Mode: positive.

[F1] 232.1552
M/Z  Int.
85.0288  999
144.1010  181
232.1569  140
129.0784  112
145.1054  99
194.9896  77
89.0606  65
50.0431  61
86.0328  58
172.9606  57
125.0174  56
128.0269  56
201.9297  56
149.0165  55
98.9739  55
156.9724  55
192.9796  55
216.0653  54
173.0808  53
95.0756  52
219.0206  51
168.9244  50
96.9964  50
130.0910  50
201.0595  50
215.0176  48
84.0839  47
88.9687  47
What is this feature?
CAR 4:0, C11H21NO4, [M+H]+; acylcarnitine by its class-specific fragments. RT = 0.8 min.
Peak formulas, by exact mass: 232.1569 C11H22NO4+ precursor; 173.0808 C8H13O4+ (loss of C3H9N); 144.1010 C7H14NO2+ (loss of C4H8O2); 89.0606 C4H9O2+; 85.0288 C4H5O2+

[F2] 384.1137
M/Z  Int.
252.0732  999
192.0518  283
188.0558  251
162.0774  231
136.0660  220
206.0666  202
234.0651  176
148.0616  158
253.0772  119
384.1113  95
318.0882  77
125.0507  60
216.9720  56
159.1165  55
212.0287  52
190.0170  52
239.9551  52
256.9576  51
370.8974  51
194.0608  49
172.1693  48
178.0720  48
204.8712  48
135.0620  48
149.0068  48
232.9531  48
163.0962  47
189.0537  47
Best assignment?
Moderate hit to S-N6-succinyladenosine, O=C(O)CC(Nc1ncnc2c1ncn2C1OC(CO)C(O)C1O)C(=O)O; C14H17N5O8 as [M+H]+. The formula is firmer than the structure. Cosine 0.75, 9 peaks. RT = 0.9 min.
Peak formulas, by exact mass: 384.1113 C14H18N5O8+ precursor; 252.0732 C9H10N5O4+

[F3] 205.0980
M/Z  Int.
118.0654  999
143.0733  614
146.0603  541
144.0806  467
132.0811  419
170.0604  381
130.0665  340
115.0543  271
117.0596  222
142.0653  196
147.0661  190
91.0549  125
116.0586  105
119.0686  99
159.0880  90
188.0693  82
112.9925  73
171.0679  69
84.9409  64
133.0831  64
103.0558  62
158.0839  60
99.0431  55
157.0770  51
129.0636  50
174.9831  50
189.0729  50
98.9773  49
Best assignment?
Tentative: Tryptophan (C11H12N2O2, [M+H]+), c1[nH]c2ccccc2c1CC(N)C(=O)O, or a close isomer. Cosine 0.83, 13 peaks. RT = 1.2 min.
Peak formulas, by exact mass: 188.0693 C11H10NO2+ (loss of NH3); 170.0604 C11H8NO+ (loss of H2O + NH3); 146.0603 C9H8NO+ (loss of C2H5NO); 144.0806 C10H10N+ (loss of CH3NO2); 142.0653 C10H8N+ (loss of CH5NO2); 132.0811 C9H10N+ (loss of C2H3NO2); 130.0665 C9H8N+ (loss of C2H5NO2); 118.0654 C8H8N+ (loss of C3H5NO2); 115.0543 C9H7+ (loss of C2H6N2O2); 91.0549 C7H7+

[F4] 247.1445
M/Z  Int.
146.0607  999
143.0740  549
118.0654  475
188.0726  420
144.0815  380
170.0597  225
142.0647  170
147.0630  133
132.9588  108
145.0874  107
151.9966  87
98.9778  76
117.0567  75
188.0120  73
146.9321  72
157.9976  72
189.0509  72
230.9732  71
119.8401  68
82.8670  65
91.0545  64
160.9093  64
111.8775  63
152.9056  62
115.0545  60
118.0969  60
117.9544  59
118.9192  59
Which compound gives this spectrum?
Composition C14H19N2O2+; not identified further. Confidence 1.00. RT = 1.7 min.
Peak formulas, by exact mass: 188.0726 C11H10NO2+ (loss of C3H9N); 170.0597 C11H8NO+ (loss of C3H11NO); 146.0607 C9H8NO+; 144.0815 C10H10N+; 142.0647 C10H8N+; 118.0654 C8H8N+; 115.0545 C9H7+; 91.0545 C7H7+

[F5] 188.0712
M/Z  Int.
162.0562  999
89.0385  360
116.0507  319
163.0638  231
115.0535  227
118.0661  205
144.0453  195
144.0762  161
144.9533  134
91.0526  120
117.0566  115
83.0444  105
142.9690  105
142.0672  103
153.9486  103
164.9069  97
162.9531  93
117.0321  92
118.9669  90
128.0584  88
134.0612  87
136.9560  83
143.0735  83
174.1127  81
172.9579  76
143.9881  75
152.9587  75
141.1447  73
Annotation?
Composition C11H10NO2+; not identified further. Confidence 0.98. RT = 1.8 min.
Peak formulas, by exact mass: 162.0562 C9H8NO2+ (loss of C2H2); 144.0453 C9H6NO+ (loss of C2H4O); 134.0612 C8H8NO+ (loss of C3H2O); 118.0661 C8H8N+ (loss of C3H2O2); 117.0321 C8H5O+ (loss of C3H5NO); 116.0507 C8H6N+ (loss of C3H4O2); 115.0535 C9H7+ (loss of C2H3NO2); 89.0385 C7H5+ (loss of C4H5NO2)

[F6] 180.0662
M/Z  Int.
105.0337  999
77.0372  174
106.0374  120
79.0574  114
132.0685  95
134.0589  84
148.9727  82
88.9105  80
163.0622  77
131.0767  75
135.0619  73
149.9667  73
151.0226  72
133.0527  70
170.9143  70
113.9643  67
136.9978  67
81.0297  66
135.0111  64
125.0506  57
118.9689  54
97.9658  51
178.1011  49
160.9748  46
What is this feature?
Composition C9H10NO3+; not identified further. Confidence 0.99. RT = 1.9 min.
Peak formulas, by exact mass: 134.0589 C8H8NO+ (loss of CH2O2); 105.0337 C7H5O+ (loss of C2H5NO2); 77.0372 C6H5+

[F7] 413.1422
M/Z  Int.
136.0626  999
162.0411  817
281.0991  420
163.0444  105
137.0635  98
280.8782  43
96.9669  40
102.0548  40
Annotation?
C15H20N6O8, [M+H]+: N6-Threonylcarbamoyladenosine or an isomer (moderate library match). OC(C)C(NC(=O)Nc1ncnc2c1ncn2C1OC(CO)C(O)C1O)C(=O)O. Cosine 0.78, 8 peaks. RT = 2.5 min.
Peak formulas, by exact mass: 136.0626 C5H6N5+; 102.0548 C4H8NO2+

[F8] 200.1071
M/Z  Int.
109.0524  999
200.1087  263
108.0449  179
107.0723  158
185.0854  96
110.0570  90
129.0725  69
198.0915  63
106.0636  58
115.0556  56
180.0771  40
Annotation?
Ion C13H14NO+, likely [M+H]+ of C13H13NO; structure open. Confidence 0.94. RT = 5.3 min.
Peak formulas, by exact mass: 200.1087 C13H14NO+ precursor; 115.0556 C9H7+ (loss of C4H7NO); 108.0449 C6H6NO+ (loss of C7H8)

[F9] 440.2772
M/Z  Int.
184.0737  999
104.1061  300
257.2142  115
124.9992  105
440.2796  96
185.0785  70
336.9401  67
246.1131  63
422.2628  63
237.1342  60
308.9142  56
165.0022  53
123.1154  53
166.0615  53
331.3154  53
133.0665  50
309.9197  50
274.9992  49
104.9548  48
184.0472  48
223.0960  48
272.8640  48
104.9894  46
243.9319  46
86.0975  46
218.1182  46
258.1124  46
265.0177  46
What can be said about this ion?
Fragments are those of a lysophosphatidylcholine. Mass fits LPC 12:0, C20H42NO7P, as [M+H]+. RT = 5.4 min.
Peak formulas, by exact mass: 440.2796 C20H43NO7P+ precursor; 258.1124 C8H21NO6P+; 246.1131 C7H21NO6P+; 223.0960 C12H15O4+; 218.1182 C13H16NO2+; 184.0737 C5H15NO4P+; 166.0615 C5H13NO3P+; 133.0665 C9H9O+; 124.9992 C2H6O4P+; 104.1061 C5H14NO+; 86.0975 C5H12N+

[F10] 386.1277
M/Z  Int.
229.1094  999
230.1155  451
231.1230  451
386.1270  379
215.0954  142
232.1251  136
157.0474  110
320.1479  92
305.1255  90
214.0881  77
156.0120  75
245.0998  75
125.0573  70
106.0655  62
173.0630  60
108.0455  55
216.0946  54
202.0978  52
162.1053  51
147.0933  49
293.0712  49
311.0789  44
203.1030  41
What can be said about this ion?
Ion C18H20N5O3S+, likely [M+H]+ of C18H19N5O3S; structure open. Confidence 0.94. RT = 5.6 min.
Peak formulas, by exact mass: 386.1270 C18H20N5O3S+ precursor; 293.0712 C12H13N4O3S+ (loss of C6H7N); 245.0998 C15H17OS+; 229.1094 C12H13N4O+; 202.0978 C11H12N3O+; 173.0630 C8H13O2S+; 156.0120 C6H6NO2S+; 147.0933 C9H11N2+; 108.0455 C6H6NO+; 106.0655 C7H8N+
Structure candidates for C18H19N5O3S [M+H]+, most likely first: Nc1ccc(S(=O)(=O)Nc2nc3ccccc3nc2N2CCOCC2)cc1: 0.11; none of these: 0.89

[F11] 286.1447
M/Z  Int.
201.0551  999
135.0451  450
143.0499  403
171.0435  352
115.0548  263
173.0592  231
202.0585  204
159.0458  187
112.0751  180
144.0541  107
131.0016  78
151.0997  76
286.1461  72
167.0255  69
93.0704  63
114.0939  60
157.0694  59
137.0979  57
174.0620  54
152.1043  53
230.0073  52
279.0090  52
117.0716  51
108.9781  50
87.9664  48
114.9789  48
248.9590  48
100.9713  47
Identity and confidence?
C17H19NO3, [M+H]+: Piperine or an isomer (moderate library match). O=C(C=CC=Cc1ccc2c(c1)OCO2)N1CCCCC1. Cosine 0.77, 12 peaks. RT = 5.7 min.
Peak formulas, by exact mass: 286.1461 C17H20NO3+ precursor; 201.0551 C12H9O3+ (loss of C5H11N); 173.0592 C11H9O2+; 171.0435 C11H7O2+; 159.0458 C10H7O2+; 143.0499 C10H7O+; 135.0451 C8H7O2+; 117.0716 C9H9+; 115.0548 C9H7+; 112.0751 C6H10NO+

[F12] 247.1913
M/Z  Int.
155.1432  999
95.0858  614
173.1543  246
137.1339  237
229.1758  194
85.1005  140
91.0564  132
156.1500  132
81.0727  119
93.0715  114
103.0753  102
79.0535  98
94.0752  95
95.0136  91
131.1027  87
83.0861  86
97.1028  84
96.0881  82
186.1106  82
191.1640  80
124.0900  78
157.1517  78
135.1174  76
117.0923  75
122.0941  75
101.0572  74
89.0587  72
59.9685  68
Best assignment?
Ion C13H27O4+, likely [M+H]+ of C13H26O4; structure open. Confidence 1.00. RT = 5.8 min.
Peak formulas, by exact mass: 191.1640 C10H23O3+ (loss of C3H4O); 173.1543 C10H21O2+ (loss of C3H6O2); 155.1432 C10H19O+ (loss of C3H8O3); 137.1339 C10H17+; 135.1174 C10H15+; 117.0923 C6H13O2+; 103.0753 C5H11O2+; 97.1028 C7H13+; 95.0858 C7H11+; 93.0715 C7H9+; 89.0587 C4H9O2+; 85.1005 C6H13+; 83.0861 C6H11+; 79.0535 C6H7+

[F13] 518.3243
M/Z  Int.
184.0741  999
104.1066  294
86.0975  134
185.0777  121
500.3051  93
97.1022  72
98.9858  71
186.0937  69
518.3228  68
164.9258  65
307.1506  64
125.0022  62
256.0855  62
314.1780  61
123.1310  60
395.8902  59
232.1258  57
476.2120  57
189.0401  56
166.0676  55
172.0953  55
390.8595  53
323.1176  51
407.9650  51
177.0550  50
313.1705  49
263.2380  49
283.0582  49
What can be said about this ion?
lysophosphatidylcholine; LPC 18:3; C26H48NO7P; [M+H]+. The chain is known only by its carbons and double bonds. RT = 6.1 min.
Peak formulas, by exact mass: 518.3228 C26H49NO7P+ precursor; 263.2380 C18H31O+; 186.0937 C12H12NO+; 184.0741 C5H15NO4P+; 177.0550 C10H9O3+; 104.1066 C5H14NO+; 98.9858 H4O4P+; 97.1022 C7H13+; 86.0975 C5H12N+

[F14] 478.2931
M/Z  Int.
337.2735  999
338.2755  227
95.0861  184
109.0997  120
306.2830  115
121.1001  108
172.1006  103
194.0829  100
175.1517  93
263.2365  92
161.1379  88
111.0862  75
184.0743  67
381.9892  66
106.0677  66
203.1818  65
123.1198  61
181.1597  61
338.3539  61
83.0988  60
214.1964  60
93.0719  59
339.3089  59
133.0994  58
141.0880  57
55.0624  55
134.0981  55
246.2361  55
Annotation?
Composition C23H45NO7P+; not identified further. Likely class: Glycerophospholipids. Confidence 0.96. RT = 6.2 min.
Peak formulas, by exact mass: 337.2735 C21H37O3+; 306.2830 C20H36NO+; 263.2365 C18H31O+; 203.1818 C15H23+; 194.0829 C10H12NO3+; 181.1597 C12H21O+; 134.0981 C9H12N+; 121.1001 C9H13+; 109.0997 C8H13+; 95.0861 C7H11+

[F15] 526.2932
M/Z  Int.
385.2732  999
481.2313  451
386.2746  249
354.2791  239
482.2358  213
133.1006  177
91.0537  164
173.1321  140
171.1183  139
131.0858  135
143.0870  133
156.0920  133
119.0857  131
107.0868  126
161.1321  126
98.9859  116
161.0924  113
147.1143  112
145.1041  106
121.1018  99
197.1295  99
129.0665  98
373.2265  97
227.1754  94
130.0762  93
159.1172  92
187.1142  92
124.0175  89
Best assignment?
lysophosphatidylethanolamine; LPE 22:6; C27H44NO7P; [M+H]+. RT = 6.3 min.
Peak formulas, by exact mass: 481.2313 C25H38O7P+ (loss of C2H7N); 197.1295 C8H22O3P+; 173.1321 C13H17+; 171.1183 C13H15+; 161.1321 C12H17+; 159.1172 C12H15+; 143.0870 C11H11+; 133.1006 C10H13+; 131.0858 C10H11+; 121.1018 C9H13+; 119.0857 C9H11+; 107.0868 C8H11+; 98.9859 H4O4P+; 91.0537 C7H7+

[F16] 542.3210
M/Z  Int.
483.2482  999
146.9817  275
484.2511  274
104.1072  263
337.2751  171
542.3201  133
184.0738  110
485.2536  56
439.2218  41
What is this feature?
Ion C26H50NNaO7P+, likely [M+Na]+ of C26H50NO7P; structure open. Confidence 0.99. RT = 6.4 min.
Peak formulas, by exact mass: 542.3201 C26H50NNaO7P+ precursor; 483.2482 C23H41NaO7P+ (loss of C3H9N); 439.2218 C21H37NaO6P+; 146.9817 C2H5NaO4P+; 104.1072 C5H14NO+

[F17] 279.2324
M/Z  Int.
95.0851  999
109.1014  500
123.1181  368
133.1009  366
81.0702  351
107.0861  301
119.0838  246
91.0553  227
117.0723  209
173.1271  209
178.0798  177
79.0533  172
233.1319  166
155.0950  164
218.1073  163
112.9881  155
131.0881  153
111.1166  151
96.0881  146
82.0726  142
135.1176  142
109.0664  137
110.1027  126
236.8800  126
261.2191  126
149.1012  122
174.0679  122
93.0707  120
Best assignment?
Composition C18H31O2+; not identified further. Confidence 1.00. RT = 6.5 min.
Peak formulas, by exact mass: 261.2191 C18H29O+ (loss of H2O); 135.1176 C10H15+; 133.1009 C10H13+; 123.1181 C9H15+; 111.1166 C8H15+; 109.1014 C8H13+; 109.0664 C7H9O+; 107.0861 C8H11+; 95.0851 C7H11+; 93.0707 C7H9+; 91.0553 C7H7+; 81.0702 C6H9+; 79.0533 C6H7+

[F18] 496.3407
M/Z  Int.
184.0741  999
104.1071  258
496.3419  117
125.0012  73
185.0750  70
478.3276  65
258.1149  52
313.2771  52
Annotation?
Level 3: LPC 16:0 | C24H50NO7P | [M+H]+. RT = 6.6 min.
Peak formulas, by exact mass: 496.3419 C24H51NO7P+ precursor; 478.3276 C24H49NO6P+ (loss of H2O); 184.0741 C5H15NO4P+; 125.0012 C2H6O4P+; 104.1071 C5H14NO+

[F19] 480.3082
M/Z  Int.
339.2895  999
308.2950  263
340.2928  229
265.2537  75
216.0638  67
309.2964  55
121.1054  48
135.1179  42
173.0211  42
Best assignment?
Fragments are those of a lysophosphatidylethanolamine. Mass fits LPE 18:1, C23H46NO7P, as [M+H]+. RT = 6.7 min.
Peak formulas, by exact mass: 339.2895 C21H39O3+; 308.2950 C20H38NO+; 265.2537 C18H33O+; 173.0211 C3H10O6P+; 135.1179 C10H15+

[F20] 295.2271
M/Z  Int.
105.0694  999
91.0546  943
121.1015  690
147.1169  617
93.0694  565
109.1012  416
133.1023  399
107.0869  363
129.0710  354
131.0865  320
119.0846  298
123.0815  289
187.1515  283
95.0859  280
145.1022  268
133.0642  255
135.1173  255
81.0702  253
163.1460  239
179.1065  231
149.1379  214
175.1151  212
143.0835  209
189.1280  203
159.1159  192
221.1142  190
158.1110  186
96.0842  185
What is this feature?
Composition C18H31O3+; not identified further. Confidence 0.99. RT = 6.8 min.
Peak formulas, by exact mass: 179.1065 C11H15O2+; 159.1159 C12H15+; 147.1169 C11H15+; 145.1022 C11H13+; 135.1173 C10H15+; 133.1023 C10H13+; 133.0642 C9H9O+; 131.0865 C10H11+; 129.0710 C10H9+; 123.0815 C8H11O+; 121.1015 C9H13+; 119.0846 C9H11+; 109.1012 C8H13+; 107.0869 C8H11+; 105.0694 C8H9+; 95.0859 C7H11+; 93.0694 C7H9+; 91.0546 C7H7+; 81.0702 C6H9+

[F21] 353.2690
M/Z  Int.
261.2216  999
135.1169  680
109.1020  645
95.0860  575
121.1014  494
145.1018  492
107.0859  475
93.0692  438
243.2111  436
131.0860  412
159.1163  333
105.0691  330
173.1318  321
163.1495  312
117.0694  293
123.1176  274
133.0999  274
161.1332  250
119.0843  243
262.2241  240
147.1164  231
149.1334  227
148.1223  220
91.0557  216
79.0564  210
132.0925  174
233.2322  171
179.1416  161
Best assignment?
Ion C21H37O4+, likely [M+H]+ of C21H36O4; structure open. Confidence 0.91. RT = 7.3 min.
Peak formulas, by exact mass: 261.2216 C18H29O+ (loss of C3H8O3); 243.2111 C18H27+; 179.1416 C12H19O+; 173.1318 C13H17+; 163.1495 C12H19+; 161.1332 C12H17+; 159.1163 C12H15+; 149.1334 C11H17+; 147.1164 C11H15+; 145.1018 C11H13+; 135.1169 C10H15+; 133.0999 C10H13+; 131.0860 C10H11+; 123.1176 C9H15+; 121.1014 C9H13+; 119.0843 C9H11+; 117.0694 C9H9+; 109.1020 C8H13+; 107.0859 C8H11+; 105.0691 C8H9+; 95.0860 C7H11+; 93.0692 C7H9+; 91.0557 C7H7+

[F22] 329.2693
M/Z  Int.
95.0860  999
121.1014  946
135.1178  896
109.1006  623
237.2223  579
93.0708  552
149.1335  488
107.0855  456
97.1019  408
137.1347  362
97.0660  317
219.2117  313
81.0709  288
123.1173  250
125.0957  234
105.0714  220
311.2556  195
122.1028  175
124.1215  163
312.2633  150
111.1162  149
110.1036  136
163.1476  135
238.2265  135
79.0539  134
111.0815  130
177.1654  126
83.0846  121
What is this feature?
Ion C19H37O4+, likely [M+H]+ of C19H36O4; structure open. Confidence 0.96. RT = 7.6 min.
Peak formulas, by exact mass: 311.2556 C19H35O3+ (loss of H2O); 237.2223 C16H29O+ (loss of C3H8O3); 219.2117 C16H27+; 177.1654 C13H21+; 163.1476 C12H19+; 149.1335 C11H17+; 135.1178 C10H15+; 125.0957 C8H13O+; 123.1173 C9H15+; 121.1014 C9H13+; 111.1162 C8H15+; 111.0815 C7H11O+; 109.1006 C8H13+; 107.0855 C8H11+; 105.0714 C8H9+; 97.1019 C7H13+; 97.0660 C6H9O+; 95.0860 C7H11+; 93.0708 C7H9+; 83.0846 C6H11+; 81.0709 C6H9+; 79.0539 C6H7+

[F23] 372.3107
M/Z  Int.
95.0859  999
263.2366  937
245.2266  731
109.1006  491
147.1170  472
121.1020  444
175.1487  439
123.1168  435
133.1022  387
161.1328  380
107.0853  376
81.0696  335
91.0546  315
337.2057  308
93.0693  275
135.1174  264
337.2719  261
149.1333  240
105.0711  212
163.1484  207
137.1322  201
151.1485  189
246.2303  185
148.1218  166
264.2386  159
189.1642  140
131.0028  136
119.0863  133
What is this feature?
[M+NH4]+ of C21H38O4. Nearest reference: MG 18:2; the fit is partial. RT = 7.8 min.
Peak formulas, by exact mass: 337.2719 C21H37O3+ (loss of H2O + NH3); 263.2366 C18H31O+; 245.2266 C18H29+; 189.1642 C14H21+; 175.1487 C13H19+; 163.1484 C12H19+; 161.1328 C12H17+; 151.1485 C11H19+; 149.1333 C11H17+; 147.1170 C11H15+; 137.1322 C10H17+; 135.1174 C10H15+; 133.1022 C10H13+; 123.1168 C9H15+; 121.1020 C9H13+; 119.0863 C9H11+; 109.1006 C8H13+; 107.0853 C8H11+; 105.0711 C8H9+; 95.0859 C7H11+; 93.0693 C7H9+; 91.0546 C7H7+; 81.0696 C6H9+

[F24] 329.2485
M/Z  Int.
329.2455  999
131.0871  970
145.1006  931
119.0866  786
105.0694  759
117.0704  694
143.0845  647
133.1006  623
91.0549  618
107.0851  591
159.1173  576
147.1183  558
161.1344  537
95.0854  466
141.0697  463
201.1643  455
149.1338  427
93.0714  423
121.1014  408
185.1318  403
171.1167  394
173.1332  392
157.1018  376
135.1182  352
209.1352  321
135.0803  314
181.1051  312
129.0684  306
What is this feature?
[M+H]+ of C22H32O2. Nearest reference: FA 22:6; the fit is partial. RT = 8.1 min.
Peak formulas, by exact mass: 329.2455 C22H33O2+ precursor; 201.1643 C15H21+; 185.1318 C14H17+; 173.1332 C13H17+; 171.1167 C13H15+; 161.1344 C12H17+; 159.1173 C12H15+; 157.1018 C12H13+; 149.1338 C11H17+; 147.1183 C11H15+; 145.1006 C11H13+; 143.0845 C11H11+; 141.0697 C11H9+; 135.1182 C10H15+; 133.1006 C10H13+; 131.0871 C10H11+; 121.1014 C9H13+; 119.0866 C9H11+; 117.0704 C9H9+; 107.0851 C8H11+; 105.0694 C8H9+; 95.0854 C7H11+; 93.0714 C7H9+; 91.0549 C7H7+

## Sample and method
Sample origin: Homo sapiens
MS platform: maXis
Study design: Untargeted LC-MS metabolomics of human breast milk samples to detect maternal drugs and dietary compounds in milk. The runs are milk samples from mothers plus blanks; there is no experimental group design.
Method: RPLC positive mode, maXis impact HD
Material: breast milk
Data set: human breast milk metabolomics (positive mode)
Keywords: breast milk, prenatal, drugs
